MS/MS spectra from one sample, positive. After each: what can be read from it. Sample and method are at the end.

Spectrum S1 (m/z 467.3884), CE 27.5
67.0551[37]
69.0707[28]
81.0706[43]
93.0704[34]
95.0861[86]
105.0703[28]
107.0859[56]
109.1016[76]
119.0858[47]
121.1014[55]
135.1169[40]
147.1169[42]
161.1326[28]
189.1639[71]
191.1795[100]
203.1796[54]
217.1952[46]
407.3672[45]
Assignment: The ion is C32H51O2+. (p = 1.00).

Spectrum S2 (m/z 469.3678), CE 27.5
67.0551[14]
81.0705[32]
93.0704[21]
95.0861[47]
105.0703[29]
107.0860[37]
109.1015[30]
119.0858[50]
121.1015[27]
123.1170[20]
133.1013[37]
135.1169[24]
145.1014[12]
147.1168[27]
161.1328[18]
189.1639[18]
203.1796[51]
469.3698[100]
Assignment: Ion C31H49O3+, likely [M+H]+ of C31H48O3; structure open. (p = 0.85).

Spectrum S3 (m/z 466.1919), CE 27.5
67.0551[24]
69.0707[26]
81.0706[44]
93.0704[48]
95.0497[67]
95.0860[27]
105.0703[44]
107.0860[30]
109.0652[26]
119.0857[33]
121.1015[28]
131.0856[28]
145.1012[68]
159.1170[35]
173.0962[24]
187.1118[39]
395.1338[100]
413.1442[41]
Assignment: Tentative composition C19H32NO12+. (p = 0.82).

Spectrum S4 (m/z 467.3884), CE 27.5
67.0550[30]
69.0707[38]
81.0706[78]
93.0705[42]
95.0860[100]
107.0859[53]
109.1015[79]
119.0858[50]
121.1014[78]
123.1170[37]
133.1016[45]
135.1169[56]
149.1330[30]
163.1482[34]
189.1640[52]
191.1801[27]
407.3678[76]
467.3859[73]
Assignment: Putatively 4,5,9,9,13,20,20-heptamethyl-24-oxahexacyclo[17.3.2.0<1,18>.0<4,17>.0<5,14>.0< 8,13>]tetracos-10-yl acetate (C32H52O3, [M+H-H2O]+): C1CC(C)(C)C2OCC13CCC1(C)C(CCC4C5(C)CCC(OC(C)=O)C(C)(C)C5CCC41C)C23.

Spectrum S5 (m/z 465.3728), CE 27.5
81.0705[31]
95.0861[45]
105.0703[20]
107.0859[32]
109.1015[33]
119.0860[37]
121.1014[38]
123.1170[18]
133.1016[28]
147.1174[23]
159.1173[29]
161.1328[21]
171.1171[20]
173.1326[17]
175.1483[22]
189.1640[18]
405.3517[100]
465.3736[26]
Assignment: The ion is C32H49O2+. (p = 0.99).

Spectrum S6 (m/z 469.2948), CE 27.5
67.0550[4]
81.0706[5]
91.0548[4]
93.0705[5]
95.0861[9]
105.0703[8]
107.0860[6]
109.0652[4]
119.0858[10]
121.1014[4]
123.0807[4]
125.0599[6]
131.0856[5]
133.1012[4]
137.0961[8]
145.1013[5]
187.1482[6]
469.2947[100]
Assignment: Tentative composition C29H41O5+. (p = 0.77).

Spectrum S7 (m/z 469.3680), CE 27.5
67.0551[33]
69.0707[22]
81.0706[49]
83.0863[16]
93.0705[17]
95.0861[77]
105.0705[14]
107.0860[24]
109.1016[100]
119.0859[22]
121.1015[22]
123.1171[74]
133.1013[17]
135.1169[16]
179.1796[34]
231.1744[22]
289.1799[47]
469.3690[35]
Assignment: Ion C31H49O3+, likely [M+H]+ of C31H48O3; structure open. (p = 0.84).

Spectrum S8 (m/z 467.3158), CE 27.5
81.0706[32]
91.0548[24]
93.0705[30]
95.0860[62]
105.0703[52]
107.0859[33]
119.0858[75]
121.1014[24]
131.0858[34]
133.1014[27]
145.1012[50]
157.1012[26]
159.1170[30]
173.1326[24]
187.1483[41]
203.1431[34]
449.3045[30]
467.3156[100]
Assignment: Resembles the [M+H-H2O]+ spectrum of Asiatic Acid (CC1CCC2(C(=O)O)CCC3(C)C(=CCC4C5(C)CC(O)C(O)C(C)(CO)C5CCC43C)C2C1C, m/z 471.3469); the precursor differs by -H4. Ion formula C30H43O4+. The formula is firmer than the structure.

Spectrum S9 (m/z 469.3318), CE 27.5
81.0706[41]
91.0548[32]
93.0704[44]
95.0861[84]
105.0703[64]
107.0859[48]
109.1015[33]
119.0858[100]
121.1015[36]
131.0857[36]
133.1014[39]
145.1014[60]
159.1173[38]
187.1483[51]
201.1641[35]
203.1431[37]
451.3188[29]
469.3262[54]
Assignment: C30H44O4, [M+H]+: CC1(C(=O)O)CCC2(C)CCC3(C)C(=C2C1)CC(=O)C1C2(C)CCC(=O)C(C)(C)C2CCC13C or an isomer (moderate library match).

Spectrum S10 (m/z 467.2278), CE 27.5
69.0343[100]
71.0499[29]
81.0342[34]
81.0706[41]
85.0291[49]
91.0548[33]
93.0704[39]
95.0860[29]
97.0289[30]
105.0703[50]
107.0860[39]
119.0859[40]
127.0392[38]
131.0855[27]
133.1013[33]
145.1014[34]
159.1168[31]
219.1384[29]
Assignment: The ion is C24H35O9+. (p = 0.96).

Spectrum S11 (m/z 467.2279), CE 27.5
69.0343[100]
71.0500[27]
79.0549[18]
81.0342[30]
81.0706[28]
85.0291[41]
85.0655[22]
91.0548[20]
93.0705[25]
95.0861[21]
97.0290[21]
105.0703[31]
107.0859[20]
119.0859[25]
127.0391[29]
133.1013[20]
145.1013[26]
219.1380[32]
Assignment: The ion is C24H35O9+. (p = 0.96).

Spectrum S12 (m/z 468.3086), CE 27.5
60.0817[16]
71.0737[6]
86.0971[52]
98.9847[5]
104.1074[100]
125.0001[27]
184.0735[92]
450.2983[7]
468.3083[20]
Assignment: Level 3: LPC 14:0 | C22H46NO7P | [M+H]+. The spectrum gives chain length, not branching or attachment site.

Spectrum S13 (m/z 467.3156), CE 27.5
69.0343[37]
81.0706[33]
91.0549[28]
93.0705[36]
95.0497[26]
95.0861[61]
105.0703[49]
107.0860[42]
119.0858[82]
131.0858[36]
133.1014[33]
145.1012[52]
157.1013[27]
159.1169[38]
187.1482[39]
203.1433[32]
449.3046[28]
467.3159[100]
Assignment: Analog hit: enoxolone | CC1(C(=O)O)CCC2(C)CCC3(C)C(=CC(=O)C4C5(C)CCC(O)C(C)(C)C5CCC43C)C2C1 | [M+H-H2O]+ | delta +13.9793 | +O -H2. That gives C30H43O4+. Treat the relationship as a lead only.

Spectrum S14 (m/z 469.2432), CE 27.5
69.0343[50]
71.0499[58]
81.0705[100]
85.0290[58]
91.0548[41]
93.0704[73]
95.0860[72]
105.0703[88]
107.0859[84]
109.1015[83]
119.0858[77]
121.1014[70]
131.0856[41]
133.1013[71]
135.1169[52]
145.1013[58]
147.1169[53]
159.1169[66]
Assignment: Ion C24H37O9+, likely [M+H]+ of C24H36O9; structure open. (p = 0.81).

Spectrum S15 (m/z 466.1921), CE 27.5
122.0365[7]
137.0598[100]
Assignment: Ion C19H32NO12+, likely [M+NH4]+ of C19H28O12; structure open. (p = 0.96).

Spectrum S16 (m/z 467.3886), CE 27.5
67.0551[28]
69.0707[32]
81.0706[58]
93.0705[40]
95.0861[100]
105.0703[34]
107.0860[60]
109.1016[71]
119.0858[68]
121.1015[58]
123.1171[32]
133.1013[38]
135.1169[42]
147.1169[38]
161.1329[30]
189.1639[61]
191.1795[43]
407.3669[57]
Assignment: The ion is C32H51O2+. (p = 1.00).

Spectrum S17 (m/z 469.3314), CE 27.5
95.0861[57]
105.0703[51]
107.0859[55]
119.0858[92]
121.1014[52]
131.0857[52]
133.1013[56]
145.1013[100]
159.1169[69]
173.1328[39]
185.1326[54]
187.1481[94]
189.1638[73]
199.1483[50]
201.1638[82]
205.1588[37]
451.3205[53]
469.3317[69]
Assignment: Ion C30H45O4+, likely [M+H]+ of C30H44O4; structure open. (p = 0.79).
Candidates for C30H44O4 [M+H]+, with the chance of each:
  8% CC1(C(=O)O)CCC2(C)CCC3(C)C(=C2C1)CC(=O)C1C2(C)CCC(=O)C(C)(C)C2CCC13C
  3% CC1(C)CCC23CCC4(C)C(CCC5C6(C)CC(=O)C(=O)C(C)(C)C6CCC54C)C2C1OC3=O
  89% none of these

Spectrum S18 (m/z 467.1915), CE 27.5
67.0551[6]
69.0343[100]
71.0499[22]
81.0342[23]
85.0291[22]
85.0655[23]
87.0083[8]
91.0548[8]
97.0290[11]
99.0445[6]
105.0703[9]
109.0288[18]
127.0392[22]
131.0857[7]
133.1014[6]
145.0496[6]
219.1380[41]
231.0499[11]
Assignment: The ion is C23H31O10+. (p = 0.98).

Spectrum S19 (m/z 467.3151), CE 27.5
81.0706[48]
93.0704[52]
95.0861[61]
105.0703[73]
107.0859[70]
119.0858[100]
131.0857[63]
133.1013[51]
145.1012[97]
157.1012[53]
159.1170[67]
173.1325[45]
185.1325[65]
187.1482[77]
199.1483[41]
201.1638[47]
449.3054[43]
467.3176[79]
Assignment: The ion is C30H43O4+. (p = 1.00).

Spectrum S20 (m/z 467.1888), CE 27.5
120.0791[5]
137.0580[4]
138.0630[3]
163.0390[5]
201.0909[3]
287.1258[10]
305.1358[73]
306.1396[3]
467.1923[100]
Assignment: Ion C21H32NaO10+, likely [M+Na]+ of C21H32O10; structure open. (p = 0.94).

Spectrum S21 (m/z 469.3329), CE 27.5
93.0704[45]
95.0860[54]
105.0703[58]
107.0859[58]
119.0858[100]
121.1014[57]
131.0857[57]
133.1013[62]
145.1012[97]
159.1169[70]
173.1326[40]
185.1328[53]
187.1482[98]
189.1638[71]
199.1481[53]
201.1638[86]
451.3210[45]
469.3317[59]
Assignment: Ion C30H45O4+, likely [M+H]+ of C30H44O4; structure open. Likely class: Prenol lipids. (p = 0.79).
Candidates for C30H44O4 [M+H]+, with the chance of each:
  8% CC1(C(=O)O)CCC2(C)CCC3(C)C(=C2C1)CC(=O)C1C2(C)CCC(=O)C(C)(C)C2CCC13C
  3% CC1(C)CCC23CCC4(C)C(CCC5C6(C)CC(=O)C(=O)C(C)(C)C6CCC54C)C2C1OC3=O
  89% none of these

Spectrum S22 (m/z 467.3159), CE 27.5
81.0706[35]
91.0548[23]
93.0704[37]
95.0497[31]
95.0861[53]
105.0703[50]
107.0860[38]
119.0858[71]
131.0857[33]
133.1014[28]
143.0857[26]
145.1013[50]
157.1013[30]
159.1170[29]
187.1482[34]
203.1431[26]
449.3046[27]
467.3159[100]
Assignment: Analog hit: Asiatic Acid | CC1CCC2(C(=O)O)CCC3(C)C(=CCC4C5(C)CC(O)C(O)C(C)(CO)C5CCC43C)C2C1C | [M+H-H2O]+ | delta -4.0313 | -H4. That gives C30H43O4+. The link is tentative.

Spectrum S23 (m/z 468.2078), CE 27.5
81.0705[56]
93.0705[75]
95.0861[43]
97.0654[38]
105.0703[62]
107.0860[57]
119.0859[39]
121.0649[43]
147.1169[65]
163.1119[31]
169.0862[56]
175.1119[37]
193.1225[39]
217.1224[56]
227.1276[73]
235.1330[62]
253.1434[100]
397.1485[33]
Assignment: Best formula C19H30O12 as [M+NH4]+; not identified further.

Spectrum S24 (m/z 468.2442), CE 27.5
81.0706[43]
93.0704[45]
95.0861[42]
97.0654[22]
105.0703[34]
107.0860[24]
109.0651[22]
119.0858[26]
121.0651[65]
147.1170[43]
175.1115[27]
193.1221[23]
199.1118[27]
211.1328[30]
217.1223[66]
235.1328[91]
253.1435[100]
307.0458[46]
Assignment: Ion C20H38NO11+, likely [M+NH4]+ of C20H34O11; structure open. (p = 0.96).

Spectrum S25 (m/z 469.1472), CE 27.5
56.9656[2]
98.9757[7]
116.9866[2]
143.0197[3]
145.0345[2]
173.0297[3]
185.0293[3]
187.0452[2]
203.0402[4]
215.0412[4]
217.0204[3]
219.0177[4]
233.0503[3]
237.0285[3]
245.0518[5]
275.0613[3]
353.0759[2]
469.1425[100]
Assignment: Not annotated.

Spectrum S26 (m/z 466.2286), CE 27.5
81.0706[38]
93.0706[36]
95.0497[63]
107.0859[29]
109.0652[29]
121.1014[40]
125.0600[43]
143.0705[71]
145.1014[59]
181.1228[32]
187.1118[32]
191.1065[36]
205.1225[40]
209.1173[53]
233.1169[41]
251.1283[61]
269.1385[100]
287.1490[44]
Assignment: Ion C20H36NO11+, likely [M+NH4]+ of C20H32O11; structure open. (p = 0.95).

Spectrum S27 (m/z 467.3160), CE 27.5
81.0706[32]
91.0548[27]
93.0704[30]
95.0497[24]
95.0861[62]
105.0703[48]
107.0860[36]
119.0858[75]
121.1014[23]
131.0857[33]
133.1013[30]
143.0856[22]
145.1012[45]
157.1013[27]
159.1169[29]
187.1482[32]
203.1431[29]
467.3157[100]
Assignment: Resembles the [M+H-H2O]+ spectrum of enoxolone (CC1(C(=O)O)CCC2(C)CCC3(C)C(=CC(=O)C4C5(C)CCC(O)C(C)(C)C5CCC43C)C2C1, m/z 453.3363); the precursor differs by +O -H2. Ion formula C30H43O4+. Most simply CH2 oxidized to a carbonyl, position undetermined. Treat the relationship as a lead only.

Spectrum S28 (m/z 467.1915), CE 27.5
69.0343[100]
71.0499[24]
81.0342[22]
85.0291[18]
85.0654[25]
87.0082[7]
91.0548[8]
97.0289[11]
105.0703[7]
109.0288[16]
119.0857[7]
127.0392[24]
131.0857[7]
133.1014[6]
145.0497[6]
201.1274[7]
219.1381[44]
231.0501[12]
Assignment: The ion is C23H31O10+. (p = 0.98).

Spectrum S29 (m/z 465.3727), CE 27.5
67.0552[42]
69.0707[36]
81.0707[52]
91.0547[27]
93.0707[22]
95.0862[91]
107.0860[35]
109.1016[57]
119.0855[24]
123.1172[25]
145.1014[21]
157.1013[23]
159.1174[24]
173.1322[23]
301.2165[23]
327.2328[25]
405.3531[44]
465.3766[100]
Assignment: The ion is C32H49O2+. (p = 0.95).

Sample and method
Source given for the study: Platycodon grandiflorus
Mass spectrometer: Q Exactive
Dataset: Reference metabolome of Platycodon grandiflorus, several tissues, redundant spectra removed
